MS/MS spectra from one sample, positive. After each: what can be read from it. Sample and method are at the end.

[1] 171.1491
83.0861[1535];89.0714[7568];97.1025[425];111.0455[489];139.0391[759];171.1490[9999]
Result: Ion C9H19N2O+, likely [M+H]+ of C9H18N2O; structure open. Estimated probability 0.91. Observed at 0.0 min.
Annotated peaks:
- 171.1490 C9H19N2O+ precursor
- 89.0714 C3H9N2O+ loss of C6H10
- 83.0861 C6H11+ loss of C3H8N2O
Chance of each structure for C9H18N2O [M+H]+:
- 3-Cyclohexyl-1,1-dimethylurea, CN(C)C(=O)NC1CCCCC1, p=25%
- 1-Cyclohexyl-3-ethylurea, CCNC(=O)NC1CCCCC1, p=5%
- none of these, p=70%

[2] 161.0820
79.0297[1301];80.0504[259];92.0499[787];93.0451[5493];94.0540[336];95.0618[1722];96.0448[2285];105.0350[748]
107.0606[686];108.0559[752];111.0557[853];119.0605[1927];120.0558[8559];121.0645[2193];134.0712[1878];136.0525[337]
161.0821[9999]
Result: Ion formula C8H9N4+; adduct and structure open. Estimated probability 0.97. Observed at 0.0 min.
Annotated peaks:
- 161.0821 C8H9N4+ precursor
- 134.0712 C7H8N3+ loss of HCN
- 121.0645 C6H7N3+•
- 120.0558 C6H6N3+ loss of C2H3N
- 119.0605 C7H7N2+ loss of CH2N2
- 108.0559 C5H6N3+ loss of C3H3N
- 107.0606 C6H7N2+ loss of C2H2N2
- 93.0451 C5H5N2+ loss of C3H4N2
- 92.0499 C6H6N+ loss of C2H3N3
- 79.0297 C4H3N2+ loss of C4H6N2

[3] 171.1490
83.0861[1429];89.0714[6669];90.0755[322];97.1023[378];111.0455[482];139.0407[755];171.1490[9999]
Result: Ion C9H19N2O+, likely [M+H]+ of C9H18N2O; structure open. Estimated probability 0.91. Observed at 0.4 min.
Annotated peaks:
- 171.1490 C9H19N2O+ precursor
- 89.0714 C3H9N2O+ loss of C6H10
- 83.0861 C6H11+ loss of C3H8N2O
Chance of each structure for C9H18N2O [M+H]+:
- 3-Cyclohexyl-1,1-dimethylurea, CN(C)C(=O)NC1CCCCC1, p=25%
- 1-Cyclohexyl-3-ethylurea, CCNC(=O)NC1CCCCC1, p=5%
- none of these, p=70%

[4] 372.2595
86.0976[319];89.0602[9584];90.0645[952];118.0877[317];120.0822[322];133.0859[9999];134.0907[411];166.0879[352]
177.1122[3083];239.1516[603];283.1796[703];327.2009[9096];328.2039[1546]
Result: Ion C16H38NO8+, likely [M+NH4]+ of C16H34O8; structure open. Class: Organooxygen compounds. Estimated probability 0.93. Observed at 0.6 min.
Annotated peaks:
- 327.2009 C14H31O8+ loss of C2H7N
- 177.1122 C8H17O4+
- 133.0859 C6H13O3+
- 89.0602 C4H9O2+
Chance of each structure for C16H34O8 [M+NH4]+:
- CCOCCOCCOCCOCCOCCOCCOCCO, p=20%
- none of these, p=80%

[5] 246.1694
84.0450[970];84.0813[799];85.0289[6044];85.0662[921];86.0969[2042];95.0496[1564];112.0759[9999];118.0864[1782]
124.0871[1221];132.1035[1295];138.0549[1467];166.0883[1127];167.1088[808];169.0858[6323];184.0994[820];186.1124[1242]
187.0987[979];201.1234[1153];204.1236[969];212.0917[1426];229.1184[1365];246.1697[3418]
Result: Ion formula C12H24NO4+; adduct and structure open. Estimated probability 0.98. Observed at 0.7 min.
Annotated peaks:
- 246.1697 C12H24NO4+ precursor
- 204.1236 C9H18NO4+ loss of C3H6
- 186.1124 C9H16NO3+ loss of C3H8O
- 169.0858 C9H13O3+ loss of C3H11NO
- 118.0864 C5H12NO2+
- 112.0759 C6H10NO+
- 95.0496 C6H7O+
- 86.0969 C5H12N+
- 85.0289 C4H5O2+
- 84.0813 C5H10N+
- 84.0450 C4H6NO+

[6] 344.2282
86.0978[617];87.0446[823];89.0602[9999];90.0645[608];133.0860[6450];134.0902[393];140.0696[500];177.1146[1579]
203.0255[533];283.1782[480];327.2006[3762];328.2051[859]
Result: heptaethylene glycol, OCCOCCOCCOCCOCCOCCOCCO; C14H30O8, [M+NH4]+. No standard was run. Class: Organooxygen compounds. Estimated probability 0.95. Observed at 0.7 min.
Annotated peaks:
- 327.2006 C14H31O8+ loss of NH3
- 177.1146 C11H15NO+•
- 133.0860 C6H13O3+ (*CCOCCOCCO)
- 89.0602 C4H9O2+ (*CCOCCO)
- 87.0446 C4H7O2+
Chance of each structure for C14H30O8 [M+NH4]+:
- heptaethylene glycol, OCCOCCOCCOCCOCCOCCOCCO, p=95%
- none of these, p=5%

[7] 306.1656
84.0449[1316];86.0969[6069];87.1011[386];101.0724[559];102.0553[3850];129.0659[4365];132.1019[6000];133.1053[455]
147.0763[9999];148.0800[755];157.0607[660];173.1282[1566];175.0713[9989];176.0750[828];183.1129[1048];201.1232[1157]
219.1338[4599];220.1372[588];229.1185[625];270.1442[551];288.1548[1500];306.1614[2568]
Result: Ion C12H24N3O6+, likely [M+H]+ of C12H23N3O6; structure open. Class: Polypeptides. Estimated probability 0.99. Observed at 0.9 min.
Annotated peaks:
- 288.1548 C12H22N3O5+ loss of H2O
- 270.1442 C12H20N3O4+ loss of 2 H2O
- 229.1185 C10H17N2O4+ loss of C2H7NO2
- 219.1338 C9H19N2O4+ loss of C3H5NO2
- 201.1232 C9H17N2O3+
- 183.1129 C9H15N2O2+
- 175.0713 C6H11N2O4+
- 173.1282 C8H17N2O2+
- 157.0607 C6H9N2O3+
- 147.0763 C5H11N2O3+
- 132.1019 C6H14NO2+
- 129.0659 C5H9N2O2+
- 102.0553 C4H8NO2+
- 86.0969 C5H12N+
- 84.0449 C4H6NO+
Chance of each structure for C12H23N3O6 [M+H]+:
- Ser-Ser-Leu, CC(C)CC(NC(=O)C(CO)NC(=O)C(N)CO)C(=O)O, p=49%
- Ser-Ser-Ile, CCC(C)C(NC(=O)C(CO)NC(=O)C(N)CO)C(=O)O, p=10%
- none of these, p=41%

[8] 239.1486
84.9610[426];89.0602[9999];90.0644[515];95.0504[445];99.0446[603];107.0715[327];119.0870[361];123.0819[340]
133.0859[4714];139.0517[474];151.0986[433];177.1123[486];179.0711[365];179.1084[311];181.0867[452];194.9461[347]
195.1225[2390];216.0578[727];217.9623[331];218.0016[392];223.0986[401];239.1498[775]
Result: Ion formula C10H23O6+; adduct and structure open. Class: Organooxygen compounds. May be an in-source fragment. Estimated probability 0.99. Observed at 0.9 min.
Annotated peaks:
- 239.1498 C10H23O6+ precursor
- 195.1225 C8H19O5+ loss of C2H4O
- 177.1123 C8H17O4+ loss of C2H6O2
- 133.0859 C6H13O3+
- 99.0446 C5H7O2+
- 89.0602 C4H9O2+

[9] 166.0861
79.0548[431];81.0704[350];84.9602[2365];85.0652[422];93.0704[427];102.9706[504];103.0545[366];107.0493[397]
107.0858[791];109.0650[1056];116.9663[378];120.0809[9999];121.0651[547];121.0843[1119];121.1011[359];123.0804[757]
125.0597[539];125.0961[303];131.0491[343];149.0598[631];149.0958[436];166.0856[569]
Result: Ion C9H12NO2+, likely [M+H]+ of C9H11NO2; structure open. Estimated probability 0.99. Observed at 0.9 min.
Annotated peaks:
- 166.0856 C9H12NO2+ precursor
- 149.0598 C9H9O2+ loss of NH3
- 125.0597 C7H9O2+ loss of C2H3N
- 121.0651 C8H9O+ loss of CH3NO
- 120.0809 C8H10N+ loss of CH2O2
- 109.0650 C7H9O+ loss of C2H3NO
- 107.0858 C8H11+ loss of CHNO2
- 93.0704 C7H9+ loss of C2H3NO2
- 85.0652 C5H9O+ loss of C4H3NO
- 79.0548 C6H7+ loss of C3H5NO2
Chance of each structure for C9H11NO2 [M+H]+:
- Phenylalanine, NC(Cc1ccccc1)C(=O)O, p=42%
- none of these, p=58%

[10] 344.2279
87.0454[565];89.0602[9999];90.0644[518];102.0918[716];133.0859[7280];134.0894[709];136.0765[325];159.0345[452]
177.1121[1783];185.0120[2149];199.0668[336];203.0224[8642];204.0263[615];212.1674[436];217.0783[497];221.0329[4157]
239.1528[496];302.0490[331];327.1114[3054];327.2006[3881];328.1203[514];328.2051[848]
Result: heptaethylene glycol, OCCOCCOCCOCCOCCOCCOCCO; C14H30O8, [M+NH4]+. No standard was run. Class: Organooxygen compounds. Estimated probability 1.00. Observed at 1.1 min.
Annotated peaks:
- 327.2006 C14H31O8+ loss of NH3
- 177.1121 C8H17O4+ (*CCOCCOCCOCCO)
- 133.0859 C6H13O3+ (*CCOCCOCCO)
- 89.0602 C4H9O2+ (*CCOCCO)
Chance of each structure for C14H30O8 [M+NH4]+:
- heptaethylene glycol, OCCOCCOCCOCCOCCOCCOCCO, p=100%
- none of these, p=0%

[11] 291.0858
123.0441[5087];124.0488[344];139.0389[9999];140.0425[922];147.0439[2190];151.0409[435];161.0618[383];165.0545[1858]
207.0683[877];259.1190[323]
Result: [M+H]+, C15H14O6, c1(C2Oc3cc(O)cc(O)c3CC2O)ccc(O)c(O)c1, epicatechin [level 2] Could also be 3`,4,4`,5,7-Pentahydroxyflavan (Oc1cc(O)c2c(c1)OC(c1ccc(O)c(O)c1)CC2O). Observed at 1.1 min.
Annotated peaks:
- 165.0545 C9H9O3+
- 147.0439 C9H7O2+
- 139.0389 C7H7O3+
- 123.0441 C7H7O2+

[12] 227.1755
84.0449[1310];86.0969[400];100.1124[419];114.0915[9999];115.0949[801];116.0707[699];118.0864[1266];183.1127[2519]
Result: Ion formula C12H23N2O2+; adduct and structure open. Class: Carboxylic acids and derivatives. Estimated probability 0.92. Observed at 1.3 min.
Annotated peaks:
- 183.1127 C9H15N2O2+ loss of C3H8
- 118.0864 C5H12NO2+
- 116.0707 C5H10NO2+
- 114.0915 C6H12NO+
- 100.1124 C6H14N+
- 84.0449 C4H6NO+

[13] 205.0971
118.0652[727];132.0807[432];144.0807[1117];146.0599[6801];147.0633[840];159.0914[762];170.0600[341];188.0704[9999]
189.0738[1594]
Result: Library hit: Tryptophan; C11H12N2O2; [M+H]+; NC(Cc1c[nH]c2ccccc12)C(=O)O. Could also be O=C(O)CNCc1c[nH]c2ccccc12. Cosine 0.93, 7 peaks. Observed at 1.3 min.
Annotated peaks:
- 188.0704 C11H10NO2+ loss of NH3
- 170.0600 C11H8NO+ loss of H2O + NH3
- 159.0914 C10H11N2+ loss of CH2O2
- 146.0599 C9H8NO+ loss of C2H5NO
- 144.0807 C10H10N+ loss of CH3NO2
- 132.0807 C9H10N+ loss of C2H3NO2
- 118.0652 C8H8N+ loss of C3H5NO2

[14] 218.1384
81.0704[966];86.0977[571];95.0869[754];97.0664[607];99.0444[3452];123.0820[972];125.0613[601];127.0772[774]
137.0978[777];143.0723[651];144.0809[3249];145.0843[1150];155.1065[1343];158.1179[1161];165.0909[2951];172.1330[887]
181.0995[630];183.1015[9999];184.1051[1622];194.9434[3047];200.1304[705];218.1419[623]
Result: Ion C10H20NO4+, likely [M+NH4]+ of C10H16O4; structure open. Estimated probability 0.94. Observed at 1.4 min.
Annotated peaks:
- 183.1015 C10H15O3+ loss of H2O + NH3
- 172.1330 C9H18NO2+ loss of CH2O2
- 165.0909 C10H13O2+ loss of 2 H2O + NH3
- 158.1179 C8H16NO2+ loss of C2H4O2
- 155.1065 C9H15O2+ loss of CH5NO2
- 99.0444 C5H7O2+
- 81.0704 C6H9+
Chance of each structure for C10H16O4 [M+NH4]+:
- 6,9-dioxo-decanoic acid, CC(=O)CCC(=O)CCCCC(=O)O, p=17%
- none of these, p=83%

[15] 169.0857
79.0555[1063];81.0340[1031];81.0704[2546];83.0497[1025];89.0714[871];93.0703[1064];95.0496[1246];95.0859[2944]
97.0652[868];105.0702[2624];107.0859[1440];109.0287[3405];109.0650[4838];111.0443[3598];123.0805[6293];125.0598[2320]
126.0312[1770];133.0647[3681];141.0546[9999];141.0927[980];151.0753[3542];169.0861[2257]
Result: Ion formula C9H13O3+; adduct and structure open. Estimated probability 1.00. Observed at 1.4 min.
Annotated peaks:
- 169.0861 C9H13O3+ precursor
- 151.0753 C9H11O2+ loss of H2O
- 141.0546 C7H9O3+ loss of C2H4
- 133.0647 C9H9O+ loss of 2 H2O
- 126.0312 C6H6O3+•
- 125.0598 C7H9O2+ loss of C2H4O
- 111.0443 C6H7O2+ loss of C3H6O
- 109.0650 C7H9O+ loss of C2H4O2
- 109.0287 C6H5O2+ loss of C3H8O
- 107.0859 C8H11+ loss of CH2O3
- 105.0702 C8H9+ loss of CH2O2 + H2O
- 97.0652 C6H9O+ loss of C3H4O2
- 95.0859 C7H11+ loss of C2H2O3
- 95.0496 C6H7O+ loss of C3H6O2
- 93.0703 C7H9+ loss of C2H4O3
- 83.0497 C5H7O+ loss of C4H6O2
- 81.0704 C6H9+ loss of C3H4O3
- 81.0340 C5H5O+ loss of C4H8O2

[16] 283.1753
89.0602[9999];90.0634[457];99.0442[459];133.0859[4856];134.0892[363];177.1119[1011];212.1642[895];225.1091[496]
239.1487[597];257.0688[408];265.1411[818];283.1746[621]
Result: Level 3: C12H26O7 | [M+H]+ | Hexaethylene glycol or isomer | OCCOCCOCCOCCOCCOCCO. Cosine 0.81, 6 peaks. Observed at 1.6 min.
Annotated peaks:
- 283.1746 C12H27O7+ precursor
- 239.1487 C10H23O6+ loss of C2H4O
- 177.1119 C8H17O4+
- 133.0859 C6H13O3+
- 89.0602 C4H9O2+

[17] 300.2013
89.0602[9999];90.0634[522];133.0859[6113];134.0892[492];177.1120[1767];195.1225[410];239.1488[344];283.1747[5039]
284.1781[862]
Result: Hexaethylene glycol, OCCOCCOCCOCCOCCOCCO; C12H26O7, [M+NH4]+. No standard was run. Class: Organooxygen compounds. Estimated probability 0.94. Observed at 1.7 min.
Annotated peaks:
- 283.1747 C12H27O7+ loss of NH3
- 195.1225 C8H19O5+ (*OCCOCCOCCOCCO)
- 133.0859 C6H13O3+ (*CCOCCOCCO)
- 89.0602 C4H9O2+ (*CCOCCO)
Chance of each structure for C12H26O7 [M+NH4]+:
- Hexaethylene glycol, OCCOCCOCCOCCOCCOCCO, p=94%
- none of these, p=6%

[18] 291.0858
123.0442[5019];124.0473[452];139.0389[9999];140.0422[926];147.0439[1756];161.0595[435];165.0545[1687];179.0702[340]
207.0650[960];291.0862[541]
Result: C15H14O6, seen as [M+H]+. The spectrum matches epicatechin, Oc1cc(O)c2c(c1)OC(c1ccc(O)c(O)c1)C(O)C2 (MSI level 2). Could also be 3`,4,4`,5,7-Pentahydroxyflavan (Oc1cc(O)c2c(c1)OC(c1ccc(O)c(O)c1)CC2O). Observed at 1.7 min.
Annotated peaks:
- 291.0862 C15H15O6+ precursor
- 207.0650 C11H11O4+ loss of C4H4O2
- 179.0702 C10H11O3+
- 165.0545 C9H9O3+
- 161.0595 C10H9O2+
- 147.0439 C9H7O2+
- 139.0389 C7H7O3+
- 123.0442 C7H7O2+

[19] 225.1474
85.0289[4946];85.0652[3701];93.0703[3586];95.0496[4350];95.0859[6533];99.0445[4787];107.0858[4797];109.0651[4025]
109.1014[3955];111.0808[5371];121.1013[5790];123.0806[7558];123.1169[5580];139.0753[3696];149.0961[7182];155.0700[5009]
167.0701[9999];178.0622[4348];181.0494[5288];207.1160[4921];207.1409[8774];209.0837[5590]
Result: Ion formula C13H21O3+; adduct and structure open. Estimated probability 1.00. Observed at 1.8 min.
Annotated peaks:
- 167.0701 C9H11O3+ loss of C4H10
- 155.0700 C8H11O3+ loss of C5H10
- 149.0961 C10H13O+ loss of C3H8O2
- 139.0753 C8H11O2+ loss of C5H10O
- 123.1169 C9H15+
- 121.1013 C9H13+
- 111.0808 C7H11O+
- 109.1014 C8H13+
- 109.0651 C7H9O+
- 107.0858 C8H11+
- 99.0445 C5H7O2+
- 95.0859 C7H11+
- 95.0496 C6H7O+
- 93.0703 C7H9+
- 85.0652 C5H9O+
- 85.0289 C4H5O2+

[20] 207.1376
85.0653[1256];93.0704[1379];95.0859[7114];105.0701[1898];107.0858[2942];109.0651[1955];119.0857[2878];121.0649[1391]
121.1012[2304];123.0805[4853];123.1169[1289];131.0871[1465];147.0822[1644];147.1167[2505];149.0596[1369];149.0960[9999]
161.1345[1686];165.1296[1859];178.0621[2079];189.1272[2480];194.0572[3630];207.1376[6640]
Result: Ion formula C13H19O2+; adduct and structure open. Estimated probability 1.00. Observed at 1.9 min.
Annotated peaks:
- 207.1376 C13H19O2+ precursor
- 189.1272 C13H17O+ loss of H2O
- 149.0960 C10H13O+ loss of C3H6O
- 149.0596 C9H9O2+ loss of C4H10
- 147.1167 C11H15+ loss of C2H4O2
- 123.1169 C9H15+ loss of C4H4O2
- 121.1012 C9H13+ loss of C4H6O2
- 121.0649 C8H9O+ loss of C5H10O
- 119.0857 C9H11+ loss of C4H8O2
- 109.0651 C7H9O+ loss of C6H10O
- 107.0858 C8H11+
- 105.0701 C8H9+
- 95.0859 C7H11+
- 93.0704 C7H9+
- 85.0653 C5H9O+
Chance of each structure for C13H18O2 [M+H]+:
- 4-Oxo-b-ionone, CC(=O)C=CC1=C(C)C(=O)CCC1(C)C, p=8%
- 3,5,5-trimethyl-4-[(E)-3-oxobut-1-enyl]cyclohex-2-en-1-one, CC(=O)C=CC1C(C)=CC(=O)CC1(C)C, p=5%
- none of these, p=87%

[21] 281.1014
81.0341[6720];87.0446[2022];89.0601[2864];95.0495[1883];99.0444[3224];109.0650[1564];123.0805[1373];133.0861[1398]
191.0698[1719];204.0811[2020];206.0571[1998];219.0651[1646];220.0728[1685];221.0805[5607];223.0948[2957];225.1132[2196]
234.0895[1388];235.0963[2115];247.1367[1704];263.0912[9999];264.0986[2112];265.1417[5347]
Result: Ion formula probably C14H17O6+. Estimated probability 0.59. Observed at 1.9 min.
Annotated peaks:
- 264.0986 C14H16O5+•
- 263.0912 C14H15O5+ loss of H2O
- 235.0963 C13H15O4+ loss of CH2O2
- 234.0895 C13H14O4+•
- 225.1132 C12H17O4+ loss of C2O2
- 221.0805 C12H13O4+ loss of C2H4O2
- 220.0728 C12H12O4+•
- 219.0651 C12H11O4+ loss of C2H6O2
- 206.0571 C11H10O4+•
- 191.0698 C11H11O3+ loss of C3H6O3
- 133.0861 C6H13O3+
- 109.0650 C7H9O+
- 99.0444 C5H7O2+
- 95.0495 C6H7O+
- 89.0601 C4H9O2+
- 87.0446 C4H7O2+
- 81.0341 C5H5O+

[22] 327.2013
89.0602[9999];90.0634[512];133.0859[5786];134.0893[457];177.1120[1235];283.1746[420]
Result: Ion formula C14H31O8+; adduct and structure open. Class: Organooxygen compounds. Estimated probability 1.00. Observed at 1.9 min.
Annotated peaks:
- 283.1746 C12H27O7+ loss of C2H4O
- 177.1120 C8H17O4+
- 133.0859 C6H13O3+
- 89.0602 C4H9O2+

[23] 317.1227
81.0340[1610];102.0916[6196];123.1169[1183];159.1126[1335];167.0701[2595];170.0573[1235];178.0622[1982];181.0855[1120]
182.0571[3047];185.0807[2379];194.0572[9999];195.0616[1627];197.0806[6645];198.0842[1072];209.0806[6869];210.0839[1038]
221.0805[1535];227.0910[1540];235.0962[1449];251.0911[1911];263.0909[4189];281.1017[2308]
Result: Ion C14H21O8+, likely [M+H]+ of C14H20O8; structure open. Estimated probability 0.93. Observed at 1.9 min.
Annotated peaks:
- 281.1017 C14H17O6+ loss of 2 H2O
- 263.0909 C14H15O5+ loss of 3 H2O
- 251.0911 C13H15O5+ loss of CH6O3
- 235.0962 C13H15O4+ loss of CH6O4
- 227.0910 C11H15O5+ loss of C3H6O3
- 221.0805 C12H13O4+ loss of C2H8O4
- 209.0806 C11H13O4+
- 197.0806 C10H13O4+
- 194.0572 C10H10O4+•
- 185.0807 C9H13O4+
- 182.0571 C9H10O4+•
- 181.0855 C10H13O3+
- 178.0622 C10H10O3+•
- 170.0573 C8H10O4+•
- 167.0701 C9H11O3+
- 123.1169 C9H15+
- 81.0340 C5H5O+

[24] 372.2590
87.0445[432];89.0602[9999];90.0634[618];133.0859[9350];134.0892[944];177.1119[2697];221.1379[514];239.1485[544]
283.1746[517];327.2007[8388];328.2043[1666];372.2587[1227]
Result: Ion C16H38NO8+, likely [M+NH4]+ of C16H34O8; structure open. Estimated probability 0.94. Observed at 1.9 min.
Annotated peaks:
- 372.2587 C16H38NO8+ precursor
- 327.2007 C14H31O8+ loss of C2H7N
- 283.1746 C12H27O7+ loss of C4H11NO
- 239.1485 C10H23O6+
- 177.1119 C8H17O4+
- 133.0859 C6H13O3+
- 89.0602 C4H9O2+
- 87.0445 C4H7O2+
Chance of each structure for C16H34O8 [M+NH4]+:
- CCOCCOCCOCCOCCOCCOCCOCCO, p=20%
- none of these, p=80%

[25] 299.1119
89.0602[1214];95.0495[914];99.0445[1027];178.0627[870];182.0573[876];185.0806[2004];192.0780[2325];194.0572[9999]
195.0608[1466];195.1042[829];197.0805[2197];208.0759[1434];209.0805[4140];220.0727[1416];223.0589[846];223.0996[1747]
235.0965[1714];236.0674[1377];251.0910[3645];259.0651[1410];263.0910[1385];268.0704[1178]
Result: Ion C14H19O7+, likely [M+H]+ of C14H18O7; structure open. Estimated probability 0.80. Observed at 1.9 min.
Annotated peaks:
- 263.0910 C14H15O5+ loss of 2 H2O
- 251.0910 C13H15O5+ loss of CH4O2
- 236.0674 C12H12O5+•
- 235.0965 C13H15O4+ loss of CH2O2 + H2O
- 220.0727 C12H12O4+•
- 209.0805 C11H13O4+ loss of C3H6O3
- 197.0805 C10H13O4+
- 194.0572 C10H10O4+•
- 192.0780 C11H12O3+•
- 185.0806 C9H13O4+
- 99.0445 C5H7O2+
- 95.0495 C6H7O+
- 89.0602 C4H9O2+

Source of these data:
Listed for the study as a whole: Homo sapiens, environmental samples
Mass spectrometer: Orbitrap (Q-Exactive)
Study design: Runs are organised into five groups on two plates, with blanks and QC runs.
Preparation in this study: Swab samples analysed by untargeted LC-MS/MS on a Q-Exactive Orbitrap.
Material: swab
MassIVE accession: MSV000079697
